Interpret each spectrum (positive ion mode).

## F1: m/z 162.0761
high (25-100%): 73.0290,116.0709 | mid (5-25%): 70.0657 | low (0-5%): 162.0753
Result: Composition C6H12NO4+; not identified further. Confidence 0.99. Retention time: 706 s.
Peak assignments: m/z 70.0657 C4H8N+ (loss of C2H4O4); m/z 73.0290 C3H5O2+ (loss of C3H7NO2); m/z 116.0709 C5H10NO2+ (loss of CH2O2); m/z 162.0753 precursor

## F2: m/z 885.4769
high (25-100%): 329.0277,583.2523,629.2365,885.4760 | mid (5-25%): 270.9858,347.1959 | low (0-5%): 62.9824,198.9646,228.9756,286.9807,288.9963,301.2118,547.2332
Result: Unknown. Retention time: 738 s.

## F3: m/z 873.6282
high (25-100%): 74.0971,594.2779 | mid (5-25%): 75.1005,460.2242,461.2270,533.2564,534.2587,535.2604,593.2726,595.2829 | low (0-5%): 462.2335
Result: No confident match or formula. Retention time: 698 s.

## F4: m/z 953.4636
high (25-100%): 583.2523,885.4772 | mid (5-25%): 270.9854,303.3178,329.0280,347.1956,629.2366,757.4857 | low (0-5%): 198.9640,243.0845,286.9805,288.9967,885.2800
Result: Unknown. Retention time: 734 s.

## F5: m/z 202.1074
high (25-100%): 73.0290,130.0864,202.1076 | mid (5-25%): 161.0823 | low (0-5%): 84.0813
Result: Composition C9H16NO4+; not identified further. Likely class: Carboxylic acids and derivatives. Confidence 0.99. Retention time: 687 s.
Peak assignments: m/z 73.0290 C3H5O2+ (loss of C6H11NO2); m/z 130.0864 C6H12NO2+ (loss of C3H4O2); m/z 161.0823 C7H13O4+ (loss of C2H3N); m/z 202.1076 precursor

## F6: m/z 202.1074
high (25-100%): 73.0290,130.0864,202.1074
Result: Composition C9H16NO4+; not identified further. Likely class: Carboxylic acids and derivatives. Confidence 0.99. Retention time: 710 s.
Peak assignments: m/z 73.0290 C3H5O2+ (loss of C6H11NO2); m/z 130.0864 C6H12NO2+ (loss of C3H4O2); m/z 202.1074 precursor

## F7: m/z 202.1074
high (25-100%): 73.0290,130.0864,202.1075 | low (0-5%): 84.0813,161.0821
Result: Composition C9H16NO4+; not identified further. Confidence 0.99. Retention time: 727 s.
Peak assignments: m/z 73.0290 C3H5O2+ (loss of C6H11NO2); m/z 130.0864 C6H12NO2+ (loss of C3H4O2); m/z 202.1075 precursor

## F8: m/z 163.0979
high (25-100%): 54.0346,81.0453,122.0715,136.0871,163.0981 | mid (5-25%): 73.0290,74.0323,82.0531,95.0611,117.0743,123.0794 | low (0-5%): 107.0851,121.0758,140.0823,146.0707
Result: Composition C8H11N4+; not identified further. Confidence 0.99. Retention time: 702 s.
Peak assignments: m/z 54.0346 C3H4N+ (loss of C5H7N3); m/z 81.0453 C4H5N2+ (loss of C4H6N2); m/z 95.0611 C5H7N2+ (loss of C3H4N2); m/z 122.0715 C6H8N3+ (loss of C2H3N); m/z 136.0871 C7H10N3+ (loss of HCN); m/z 163.0981 precursor

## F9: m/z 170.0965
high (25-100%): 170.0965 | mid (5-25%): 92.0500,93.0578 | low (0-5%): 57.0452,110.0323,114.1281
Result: Composition C12H12N+; not identified further. Likely class: Benzene and substituted derivatives. Confidence 1.00. Retention time: 728 s.
Peak assignments: m/z 92.0500 C6H6N+ (loss of C6H6); m/z 93.0578 C6H7N+•; m/z 170.0965 precursor

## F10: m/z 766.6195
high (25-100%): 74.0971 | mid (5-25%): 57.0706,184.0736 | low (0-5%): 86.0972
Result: No annotation. Retention time: 689 s.

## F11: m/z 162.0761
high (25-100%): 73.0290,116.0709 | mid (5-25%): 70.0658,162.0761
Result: Composition C6H12NO4+; not identified further. Confidence 0.99. Retention time: 718 s.
Peak assignments: m/z 70.0658 C4H8N+ (loss of C2H4O4); m/z 73.0290 C3H5O2+ (loss of C3H7NO2); m/z 116.0709 C5H10NO2+ (loss of CH2O2); m/z 162.0761 precursor

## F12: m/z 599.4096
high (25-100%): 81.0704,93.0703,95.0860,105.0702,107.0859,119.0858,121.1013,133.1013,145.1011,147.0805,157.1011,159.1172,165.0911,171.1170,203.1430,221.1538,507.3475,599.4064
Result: Composition C40H55O4+; not identified further. Likely class: Prenol lipids. Confidence 0.99. Retention time: 682 s.
Peak assignments: m/z 81.0704 C6H9+; m/z 93.0703 C7H9+; m/z 95.0860 C7H11+; m/z 105.0702 C8H9+; m/z 107.0859 C8H11+; m/z 119.0858 C9H11+; m/z 121.1013 C9H13+; m/z 133.1013 C10H13+; m/z 145.1011 C11H13+; m/z 147.0805 C10H11O+; m/z 157.1011 C12H13+; m/z 159.1172 C12H15+; m/z 165.0911 C10H13O2+; m/z 171.1170 C13H15+; m/z 203.1430 C14H19O+; m/z 221.1538 C14H21O2+; m/z 507.3475 C33H47O4+ (loss of C7H8); m/z 599.4064 precursor

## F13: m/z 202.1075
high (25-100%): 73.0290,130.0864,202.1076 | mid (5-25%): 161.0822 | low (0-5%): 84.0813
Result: Composition C9H16NO4+; not identified further. Likely class: Carboxylic acids and derivatives. Confidence 0.99. Retention time: 698 s.
Peak assignments: m/z 73.0290 C3H5O2+ (loss of C6H11NO2); m/z 130.0864 C6H12NO2+ (loss of C3H4O2); m/z 161.0822 C7H13O4+ (loss of C2H3N); m/z 202.1076 precursor

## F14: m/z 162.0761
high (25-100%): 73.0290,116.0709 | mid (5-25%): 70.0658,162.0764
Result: Composition C6H12NO4+; not identified further. Confidence 0.99. Retention time: 734 s.
Peak assignments: m/z 70.0658 C4H8N+ (loss of C2H4O4); m/z 73.0290 C3H5O2+ (loss of C3H7NO2); m/z 116.0709 C5H10NO2+ (loss of CH2O2); m/z 162.0764 precursor

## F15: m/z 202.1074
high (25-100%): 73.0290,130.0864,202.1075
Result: Composition C9H16NO4+; not identified further. Likely class: Carboxylic acids and derivatives. Confidence 0.99. Retention time: 739 s.
Peak assignments: m/z 73.0290 C3H5O2+ (loss of C6H11NO2); m/z 130.0864 C6H12NO2+ (loss of C3H4O2); m/z 202.1075 precursor

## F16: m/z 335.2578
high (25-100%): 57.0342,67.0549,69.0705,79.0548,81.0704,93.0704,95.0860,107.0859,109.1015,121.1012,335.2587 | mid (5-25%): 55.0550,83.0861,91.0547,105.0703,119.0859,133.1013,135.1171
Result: Composition C21H35O3+; not identified further. Confidence 1.00. Retention time: 711 s.
Peak assignments: m/z 55.0550 C4H7+; m/z 57.0342 C3H5O+; m/z 67.0549 C5H7+; m/z 69.0705 C5H9+; m/z 79.0548 C6H7+; m/z 81.0704 C6H9+; m/z 83.0861 C6H11+; m/z 91.0547 C7H7+; m/z 93.0704 C7H9+; m/z 95.0860 C7H11+; m/z 105.0703 C8H9+; m/z 107.0859 C8H11+; m/z 109.1015 C8H13+; m/z 119.0859 C9H11+; m/z 121.1012 C9H13+; m/z 133.1013 C10H13+; m/z 135.1171 C10H15+; m/z 335.2587 precursor

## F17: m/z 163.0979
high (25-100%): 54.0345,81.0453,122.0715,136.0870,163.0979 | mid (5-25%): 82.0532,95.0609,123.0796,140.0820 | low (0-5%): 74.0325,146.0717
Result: Composition C8H11N4+; not identified further. Confidence 1.00. Retention time: 688 s.
Peak assignments: m/z 54.0345 C3H4N+ (loss of C5H7N3); m/z 81.0453 C4H5N2+ (loss of C4H6N2); m/z 95.0609 C5H7N2+ (loss of C3H4N2); m/z 122.0715 C6H8N3+ (loss of C2H3N); m/z 136.0870 C7H10N3+ (loss of HCN); m/z 163.0979 precursor

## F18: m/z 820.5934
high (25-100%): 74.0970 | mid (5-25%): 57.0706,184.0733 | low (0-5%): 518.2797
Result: No annotation. Retention time: 681 s.

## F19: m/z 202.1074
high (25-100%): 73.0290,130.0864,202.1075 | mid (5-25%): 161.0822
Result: Composition C9H16NO4+; not identified further. Likely class: Carboxylic acids and derivatives. Confidence 0.99. Retention time: 693 s.
Peak assignments: m/z 73.0290 C3H5O2+ (loss of C6H11NO2); m/z 130.0864 C6H12NO2+ (loss of C3H4O2); m/z 161.0822 C7H13O4+ (loss of C2H3N); m/z 202.1075 precursor

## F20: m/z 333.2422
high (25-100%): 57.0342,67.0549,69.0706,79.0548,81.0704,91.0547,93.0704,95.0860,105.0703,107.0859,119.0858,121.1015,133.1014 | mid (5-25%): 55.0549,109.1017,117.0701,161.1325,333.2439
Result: Composition C21H33O3+; not identified further. Confidence 1.00. Retention time: 679 s.
Peak assignments: m/z 55.0549 C4H7+; m/z 57.0342 C3H5O+; m/z 67.0549 C5H7+; m/z 69.0706 C5H9+; m/z 79.0548 C6H7+; m/z 81.0704 C6H9+; m/z 91.0547 C7H7+; m/z 93.0704 C7H9+; m/z 95.0860 C7H11+; m/z 105.0703 C8H9+; m/z 107.0859 C8H11+; m/z 109.1017 C8H13+; m/z 117.0701 C9H9+; m/z 119.0858 C9H11+; m/z 121.1015 C9H13+; m/z 133.1014 C10H13+; m/z 161.1325 C12H17+ (loss of C9H16O3); m/z 333.2439 precursor

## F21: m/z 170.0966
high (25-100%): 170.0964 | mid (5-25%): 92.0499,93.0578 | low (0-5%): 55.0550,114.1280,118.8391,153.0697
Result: Composition C12H12N+; not identified further. Likely class: Benzene and substituted derivatives. Confidence 1.00. Retention time: 736 s.
Peak assignments: m/z 55.0550 C4H7+ (loss of C8H5N); m/z 92.0499 C6H6N+ (loss of C6H6); m/z 93.0578 C6H7N+•; m/z 153.0697 C12H9+ (loss of NH3); m/z 170.0964 precursor

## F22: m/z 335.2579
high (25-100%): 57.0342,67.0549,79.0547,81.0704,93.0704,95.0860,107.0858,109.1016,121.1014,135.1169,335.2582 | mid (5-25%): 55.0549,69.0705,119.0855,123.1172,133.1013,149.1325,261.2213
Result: Composition C21H35O3+; not identified further. Confidence 1.00. Retention time: 719 s.
Peak assignments: m/z 55.0549 C4H7+; m/z 57.0342 C3H5O+; m/z 67.0549 C5H7+; m/z 69.0705 C5H9+; m/z 79.0547 C6H7+; m/z 81.0704 C6H9+; m/z 93.0704 C7H9+; m/z 95.0860 C7H11+; m/z 107.0858 C8H11+; m/z 109.1016 C8H13+; m/z 119.0855 C9H11+; m/z 121.1014 C9H13+; m/z 123.1172 C9H15+; m/z 133.1013 C10H13+; m/z 135.1169 C10H15+; m/z 149.1325 C11H17+ (loss of C10H18O3); m/z 261.2213 C18H29O+ (loss of C3H6O2); m/z 335.2582 precursor

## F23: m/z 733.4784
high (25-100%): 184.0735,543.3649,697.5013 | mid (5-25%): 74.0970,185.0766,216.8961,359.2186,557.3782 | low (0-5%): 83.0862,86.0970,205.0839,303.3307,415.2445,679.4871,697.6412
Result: No confident match or formula. Retention time: 730 s.

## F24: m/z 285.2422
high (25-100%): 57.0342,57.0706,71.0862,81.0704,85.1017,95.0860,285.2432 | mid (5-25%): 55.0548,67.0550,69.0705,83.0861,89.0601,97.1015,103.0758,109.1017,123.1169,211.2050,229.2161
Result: Composition C17H33O3+; not identified further. Likely class: Glycerolipids. Confidence 1.00. Retention time: 719 s.
Peak assignments: m/z 55.0548 C4H7+; m/z 57.0342 C3H5O+; m/z 57.0706 C4H9+; m/z 67.0550 C5H7+; m/z 69.0705 C5H9+; m/z 71.0862 C5H11+; m/z 81.0704 C6H9+; m/z 83.0861 C6H11+; m/z 85.1017 C6H13+; m/z 95.0860 C7H11+ (loss of C10H22O3); m/z 97.1015 C7H13+ (loss of C10H20O3); m/z 103.0758 C5H11O2+ (loss of C12H22O); m/z 109.1017 C8H13+ (loss of C9H20O3); m/z 123.1169 C9H15+ (loss of C8H18O3); m/z 229.2161 C14H29O2+ (loss of C3H4O); m/z 285.2432 precursor

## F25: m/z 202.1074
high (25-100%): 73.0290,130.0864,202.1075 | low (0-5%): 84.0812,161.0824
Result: Composition C9H16NO4+; not identified further. Confidence 0.99. Retention time: 721 s.
Peak assignments: m/z 73.0290 C3H5O2+ (loss of C6H11NO2); m/z 130.0864 C6H12NO2+ (loss of C3H4O2); m/z 161.0824 C7H13O4+ (loss of C2H3N); m/z 202.1075 precursor

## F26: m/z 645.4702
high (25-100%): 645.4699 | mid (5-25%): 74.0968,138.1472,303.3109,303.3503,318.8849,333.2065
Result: No confident match or formula. Retention time: 729 s.

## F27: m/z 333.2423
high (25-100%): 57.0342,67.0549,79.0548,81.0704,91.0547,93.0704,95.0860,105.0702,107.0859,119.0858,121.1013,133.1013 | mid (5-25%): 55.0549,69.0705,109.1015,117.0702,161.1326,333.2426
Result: Composition C21H33O3+; not identified further. Confidence 1.00. Retention time: 694 s.
Peak assignments: m/z 55.0549 C4H7+; m/z 57.0342 C3H5O+; m/z 67.0549 C5H7+; m/z 69.0705 C5H9+; m/z 79.0548 C6H7+; m/z 81.0704 C6H9+; m/z 91.0547 C7H7+; m/z 93.0704 C7H9+; m/z 95.0860 C7H11+; m/z 105.0702 C8H9+; m/z 107.0859 C8H11+; m/z 109.1015 C8H13+; m/z 117.0702 C9H9+; m/z 119.0858 C9H11+; m/z 121.1013 C9H13+; m/z 133.1013 C10H13+; m/z 161.1326 C12H17+ (loss of C9H16O3); m/z 333.2426 precursor

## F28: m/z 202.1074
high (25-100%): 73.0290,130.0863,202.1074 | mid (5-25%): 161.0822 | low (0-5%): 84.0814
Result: Composition C9H16NO4+; not identified further. Confidence 0.99. Retention time: 716 s.
Peak assignments: m/z 73.0290 C3H5O2+ (loss of C6H11NO2); m/z 130.0863 C6H12NO2+ (loss of C3H4O2); m/z 161.0822 C7H13O4+ (loss of C2H3N); m/z 202.1074 precursor

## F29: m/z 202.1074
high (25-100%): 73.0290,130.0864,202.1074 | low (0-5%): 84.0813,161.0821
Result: Composition C9H16NO4+; not identified further. Likely class: Carboxylic acids and derivatives. Confidence 0.99. Retention time: 733 s.
Peak assignments: m/z 73.0290 C3H5O2+ (loss of C6H11NO2); m/z 130.0864 C6H12NO2+ (loss of C3H4O2); m/z 202.1074 precursor

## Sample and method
Source: Desmarestia viridis
MS platform: Q Exactive HF
Preparation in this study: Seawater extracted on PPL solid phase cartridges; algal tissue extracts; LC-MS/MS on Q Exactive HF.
Setting: kelp forest site 2
Material: algal tissue extract
Dataset: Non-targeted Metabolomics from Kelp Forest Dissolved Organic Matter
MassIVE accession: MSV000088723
